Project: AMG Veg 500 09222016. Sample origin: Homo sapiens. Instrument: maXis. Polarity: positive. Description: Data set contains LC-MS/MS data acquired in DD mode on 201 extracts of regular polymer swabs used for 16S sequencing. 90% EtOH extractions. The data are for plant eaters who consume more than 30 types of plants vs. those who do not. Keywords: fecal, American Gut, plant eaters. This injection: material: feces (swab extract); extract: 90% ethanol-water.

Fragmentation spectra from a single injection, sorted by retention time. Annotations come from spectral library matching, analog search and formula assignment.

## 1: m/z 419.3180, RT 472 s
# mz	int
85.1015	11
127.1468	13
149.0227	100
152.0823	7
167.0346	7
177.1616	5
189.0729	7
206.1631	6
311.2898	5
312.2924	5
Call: Unassigned.

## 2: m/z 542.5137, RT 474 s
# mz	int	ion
95.0861	6	C7H11+
252.2675	7	C17H34N+
256.2628	6	C16H34NO+
270.2802	18
288.2896	6	C17H38NO2+
506.4924	13	C33H64NO2+ (2 H2O lost)
524.5030	100	C33H66NO3+ (H2O lost)
525.5024	30
526.5032	5
542.5146	37	precursor
Call: Likely formula C33H67NO4 ([M+H]+, ion C33H68NO4+). Likely class: Sphingolipids.

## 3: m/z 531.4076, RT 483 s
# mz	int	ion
85.1013	20	C6H13+
97.1012	11	C7H13+
99.1167	10	C7H15+
105.0000	100	C3H5O2S+
111.1169	9	C8H15+
113.1321	9	C8H17+
123.0120	26
291.1931	9
345.2086	37	C18H33O4S+
531.4099	22	precursor
Call: C30H58O5S, [M+H]+: CCCCCCCCCCCCOC(=O)CCSCCC(=O)OCCCCCCC(O)CCCCC or an isomer (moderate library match). Chain isomers are possible. Class: Organic acids and derivatives / Carboxylic acids and derivatives.

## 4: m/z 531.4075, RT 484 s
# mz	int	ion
85.1010	11	C6H13+
97.1014	12	C7H13+
105.0002	100	C3H5O2S+
111.1162	11	C8H15+
123.0102	30	C3H7O3S+
169.1941	12	C12H25+
273.1867	10	C15H29O2S+
291.2005	14
345.2099	31	C18H33O4S+
531.4090	18	precursor
Call: [M+H]+ of C30H58O5S; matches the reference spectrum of CCCCCCCCCCCCOC(=O)CCSCCC(=O)OCCCCCCC(O)CCCCC. Chain, branch and double-bond positions are not determined. Belongs to Organic acids and derivatives / Carboxylic acids and derivatives.

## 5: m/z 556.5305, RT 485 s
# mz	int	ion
81.0705	14	C6H9+
240.2663	14
252.2688	15	C17H34N+
263.2572	13
270.2801	52	C17H36NO+
520.5130	23
536.5038	14
538.5192	100	C34H68NO3+ (H2O lost)
539.5256	29
556.5297	72	precursor
Call: Likely formula C34H69NO4 ([M+H]+, ion C34H70NO4+). Likely class: Sphingolipids.

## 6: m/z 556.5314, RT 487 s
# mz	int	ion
81.0691	5	C6H9+
252.2689	15	C17H34N+
270.2791	30	C17H36NO+
288.2901	7	C17H38NO2+
520.5108	18
521.5121	6
538.5201	100	C34H68NO3+ (H2O lost)
539.5221	34
540.5331	5
556.5312	63	precursor
Call: Likely formula C34H69NO4 ([M+H]+, ion C34H70NO4+). Likely class: Sphingolipids.

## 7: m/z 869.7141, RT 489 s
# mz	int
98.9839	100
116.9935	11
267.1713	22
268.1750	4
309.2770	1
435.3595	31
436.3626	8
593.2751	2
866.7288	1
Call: Unassigned.

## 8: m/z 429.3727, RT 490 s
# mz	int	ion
95.0852	6	C7H11+
149.0955	8	C10H13O+
163.1119	13	C11H15O+
165.0902	60	C10H13O2+
177.0901	11	C11H13O2+
191.1080	7
205.1223	9	C13H17O2+
233.1515	6
411.3602	6	C29H47O+ (H2O lost)
429.3716	100	precursor
Call: The ion is C29H49O2+. Likely class: Prenol lipids.

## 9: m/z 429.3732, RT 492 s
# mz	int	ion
149.0952	9	C10H13O+
163.1115	14	C11H15O+
165.0912	70	C10H13O2+
166.0925	6
177.0893	7
191.1075	9
205.1209	6
219.1389	7
411.3641	5
429.3719	100	precursor
Call: The ion is C29H49O2+. Likely class: Prenol lipids.
Ranked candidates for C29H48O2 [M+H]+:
Cc1c(C)c2c(c(C)c1O)CCC(C)(C=CCC(C)CCCC(C)CCCC(C)C)O2 (26%)
none of these (74%)

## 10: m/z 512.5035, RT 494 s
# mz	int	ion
95.0842	14
236.2380	47	C16H30N+
242.2464	17	C15H32NO+
252.2688	25	C17H34N+
264.2687	70	C18H34N+
270.2808	37
492.4824	19
494.4908	100	C32H64NO2+ (H2O lost)
495.5063	16
512.5030	17	precursor
Call: Likely formula C32H65NO3 ([M+H]+, ion C32H66NO3+). Likely class: Sphingolipids.

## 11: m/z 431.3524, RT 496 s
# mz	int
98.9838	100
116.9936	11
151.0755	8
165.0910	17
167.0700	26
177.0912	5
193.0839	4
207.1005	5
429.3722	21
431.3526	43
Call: No confident match or formula.

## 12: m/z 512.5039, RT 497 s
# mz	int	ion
242.2466	16	C15H32NO+
243.2480	5
252.2691	20	C17H34N+
253.2724	5
270.2798	29	C17H36NO+
288.2899	13	C17H38NO2+
476.4923	5
494.4943	100	C32H64NO2+ (H2O lost)
495.4952	36
512.4982	37	precursor
Call: Likely formula C32H65NO3 ([M+H]+, ion C32H66NO3+). Likely class: Sphingolipids.

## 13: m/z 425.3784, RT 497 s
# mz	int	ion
81.0707	100	C6H9+
93.0697	34	C7H9+
109.1013	49	C8H13+
119.0858	23	C9H11+
133.1021	31
135.1165	40	C10H15+
137.1319	33	C10H17+
149.1324	25	C11H17+
423.3646	44
425.3787	49	precursor
Call: The ion is C30H49O+. Likely class: Prenol lipids.
Ranked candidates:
Protopanaxadiol, CC(C)=CCCC(C)(O)C1CCC2(C)C1C(O)CC1C3(C)CCC(O)C(C)(C)C3CCC12C as [M+H-2H2O]+ (30%)
Lupenone, C=C(C)C1CCC2(C)CCC3(C)C(CCC4C5(C)CCC(=O)C(C)(C)C5CCC43C)C12 as [M+H]+ (11%)
none of these (59%)

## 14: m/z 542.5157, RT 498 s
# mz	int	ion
240.2694	5	C16H34N+
252.2691	11	C17H34N+
270.2793	18	C17H36NO+
271.2817	4
272.2591	9	C16H34NO2+
288.2924	4
506.4939	6	C33H64NO2+ (2 H2O lost)
524.5040	100	C33H66NO3+ (H2O lost)
525.5080	31
542.5156	26	precursor
Call: Likely formula C33H67NO4 ([M+H]+, ion C33H68NO4+). Likely class: Sphingolipids.

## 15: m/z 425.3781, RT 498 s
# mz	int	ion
81.0697	100	C6H9+
95.0847	75	C7H11+
107.0857	28	C8H11+
109.1011	39	C8H13+
119.0860	24	C9H11+
121.1015	29	C9H13+
135.1185	23
187.1501	22
423.3757	29
425.3772	70	precursor
Call: The ion is C30H49O+. Likely class: Prenol lipids.

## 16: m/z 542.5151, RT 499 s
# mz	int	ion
240.2682	4	C16H34N+
252.2692	14	C17H34N+
270.2794	20	C17H36NO+
272.2590	12	C16H34NO2+
288.2882	3
506.4937	10	C33H64NO2+ (2 H2O lost)
524.5038	100	C33H66NO3+ (H2O lost)
525.5080	32
526.5097	5
542.5139	25	precursor
Call: Likely formula C33H67NO4 ([M+H]+, ion C33H68NO4+). Likely class: Sphingolipids.

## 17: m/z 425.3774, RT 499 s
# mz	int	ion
81.0696	100	C6H9+
83.0847	36	C6H11+
95.0848	42	C7H11+
107.0863	32	C8H11+
109.1016	34	C8H13+
119.0855	47	C9H11+
121.1007	49	C9H13+
133.1025	59
177.1606	31
425.3768	79	precursor
Call: The ion is C30H49O+.

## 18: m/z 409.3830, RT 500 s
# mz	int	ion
81.0703	23	C6H9+
95.0857	46	C7H11+
107.0864	22	C8H11+
121.1001	32	C9H13+
123.1159	19	C9H15+
133.1007	37	C10H13+
163.1483	32	C12H19+
177.1644	19	C13H21+
189.1629	29	C14H21+
409.3835	100	precursor
Call: The ion is C30H49+.

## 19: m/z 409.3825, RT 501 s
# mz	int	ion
81.0697	20	C6H9+
95.0859	20	C7H11+
109.1002	20	C8H13+
123.1162	12	C9H15+
133.1008	15	C10H13+
135.1179	13
159.1165	14	C12H15+
187.1488	13	C14H19+
203.1787	13	C15H23+
409.3835	100	precursor
Call: The ion is C30H49+.

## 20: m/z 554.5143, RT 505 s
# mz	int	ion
81.0708	9
252.2692	7	C17H34N+
264.2681	100	C18H34N+
265.2717	17
272.2575	7	C16H34NO2+
282.2785	9	C18H36NO+
506.4951	9
518.4927	21	C34H64NO2+ (2 H2O lost)
536.5057	23
538.5170	8
Call: Likely formula C34H67NO4 ([M+H]+, ion C34H68NO4+).
